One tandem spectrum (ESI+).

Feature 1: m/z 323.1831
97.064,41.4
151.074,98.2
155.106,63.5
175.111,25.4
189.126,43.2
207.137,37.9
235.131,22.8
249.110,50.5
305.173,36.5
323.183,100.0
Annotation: The ion is C18H27O5+. Retention 6.9 min.
Peaks: 97.064 C6H9O+; 151.074 C9H11O2+; 155.106 C9H15O2+; 175.111 C12H15O+; 189.126 C13H17O+; 207.137 C13H19O2+; 235.131 C14H19O3+ (C4H8O2 lost); 249.110 C14H17O4+ (C4H10O lost); 305.173 C18H25O4+ (H2O lost); 323.183 C18H27O5+ (precursor)

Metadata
Source given for the study: environmental samples
MS platform: Q Exactive
Sample: extract: PPL solid-phase extraction; bloom: 3; material: seawater dissolved organic matter; setting: BEAST 2018 mesocosm experiment
Dataset: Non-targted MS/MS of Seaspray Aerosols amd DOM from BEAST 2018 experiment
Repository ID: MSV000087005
